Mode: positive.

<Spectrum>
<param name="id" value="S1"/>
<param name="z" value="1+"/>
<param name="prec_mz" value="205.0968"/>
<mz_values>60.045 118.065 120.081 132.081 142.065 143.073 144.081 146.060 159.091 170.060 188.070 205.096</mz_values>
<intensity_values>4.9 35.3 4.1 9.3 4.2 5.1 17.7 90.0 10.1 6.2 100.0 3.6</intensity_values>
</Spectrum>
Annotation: C11H12N2O2, seen as [M+H]+. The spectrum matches Tryptophan, NC(Cc1c[nH]c2ccccc12)C(=O)O (MSI level 2). Observed at 106 s.
Annotated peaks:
m/z 118.065 C8H8N+ from *c1c[nH]c2ccccc12
m/z 132.081 C9H10N+ from *Cc1c[nH]c2ccccc12
m/z 142.065 C10H8N+ (loss of CH5NO2)
m/z 144.081 C10H10N+ (loss of CH3NO2)
m/z 146.060 C9H8NO+ (loss of C2H5NO)
m/z 159.091 C10H11N2+ tryptophan immonium
m/z 170.060 C11H8NO+ (loss of H2O + NH3)
m/z 188.070 C11H10NO2+ (loss of NH3)
m/z 205.096 C11H13N2O2+ (precursor)

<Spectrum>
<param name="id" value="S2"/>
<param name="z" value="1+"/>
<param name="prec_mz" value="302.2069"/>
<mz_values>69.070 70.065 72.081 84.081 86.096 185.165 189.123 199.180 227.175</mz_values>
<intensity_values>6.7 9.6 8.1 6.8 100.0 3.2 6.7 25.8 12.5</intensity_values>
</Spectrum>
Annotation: Likely formula C14H27N3O4 ([M+H]+, ion C14H28N3O4+). Observed at 107 s.
Annotated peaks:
m/z 69.070 C5H9+
m/z 70.065 C4H8N+
m/z 72.081 C4H10N+
m/z 84.081 C5H10N+
m/z 86.096 C5H12N+
m/z 189.123 C8H17N2O3+ (loss of C6H11NO)
m/z 199.180 C11H23N2O+ (loss of C3H5NO3)
m/z 227.175 C12H23N2O2+ (loss of C2H5NO2)

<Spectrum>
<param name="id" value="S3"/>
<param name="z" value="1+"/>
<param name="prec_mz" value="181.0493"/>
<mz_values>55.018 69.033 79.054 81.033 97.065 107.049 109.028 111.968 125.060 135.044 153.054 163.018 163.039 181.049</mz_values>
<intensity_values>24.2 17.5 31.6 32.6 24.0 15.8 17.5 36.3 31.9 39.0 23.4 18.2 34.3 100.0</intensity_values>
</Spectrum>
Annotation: Ion formula C9H9O4+; adduct and structure open. Observed at 108 s.
Annotated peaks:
m/z 55.018 C3H3O+ (loss of C6H6O3)
m/z 69.033 C4H5O+ (loss of C5H4O3)
m/z 79.054 C6H7+ (loss of C3H2O4)
m/z 81.033 C5H5O+ (loss of C4H4O3)
m/z 97.065 C6H9O+ (loss of C3O3)
m/z 107.049 C7H7O+ (loss of C2H2O3)
m/z 109.028 C6H5O2+ (loss of C3H4O2)
m/z 125.060 C7H9O2+ (loss of C2O2)
m/z 135.044 C8H7O2+ (loss of CH2O2)
m/z 153.054 C8H9O3+ (loss of CO)
m/z 163.039 C9H7O3+ (loss of H2O)
m/z 181.049 C9H9O4+ (precursor)

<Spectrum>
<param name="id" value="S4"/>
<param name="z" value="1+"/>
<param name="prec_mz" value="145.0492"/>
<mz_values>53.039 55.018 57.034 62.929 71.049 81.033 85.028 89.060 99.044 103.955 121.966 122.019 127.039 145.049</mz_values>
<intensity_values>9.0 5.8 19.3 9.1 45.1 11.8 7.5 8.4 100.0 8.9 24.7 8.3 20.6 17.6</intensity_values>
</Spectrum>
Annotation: Ion formula C6H9O4+; adduct and structure open. Observed at 110 s.
Annotated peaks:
m/z 53.039 C4H5+ (loss of C2H4O4)
m/z 55.018 C3H3O+ (loss of C3H6O3)
m/z 57.034 C3H5O+ (loss of C3H4O3)
m/z 71.049 C4H7O+ (loss of C2H2O3)
m/z 81.033 C5H5O+ (loss of CH2O2 + H2O)
m/z 85.028 C4H5O2+ (loss of C2H4O2)
m/z 89.060 C4H9O2+ (loss of C2O2)
m/z 99.044 C5H7O2+ (loss of CH2O2)
m/z 127.039 C6H7O3+ (loss of H2O)
m/z 145.049 C6H9O4+ (precursor)

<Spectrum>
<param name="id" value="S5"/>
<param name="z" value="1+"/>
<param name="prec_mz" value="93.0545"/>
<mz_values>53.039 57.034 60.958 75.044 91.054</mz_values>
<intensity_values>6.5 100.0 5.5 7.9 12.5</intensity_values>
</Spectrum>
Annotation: Likely formula C3H8O3 ([M+H]+, ion C3H9O3+). Observed at 111 s.
Annotated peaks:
m/z 57.034 C3H5O+ (loss of 2 H2O)
m/z 75.044 C3H7O2+ (loss of H2O)
Possible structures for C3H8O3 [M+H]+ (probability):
0.62 Glycerol, OCC(O)CO
0.38 none of these

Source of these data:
Organism or sample type: Mus musculus
MS platform: Q Exactive
Time: 12 days
Method: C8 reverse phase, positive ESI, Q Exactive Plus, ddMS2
Material: stomach tissue
Health: uninfected
Stomach position: right
Project: Mice GIMap Stomach Positive
Accession: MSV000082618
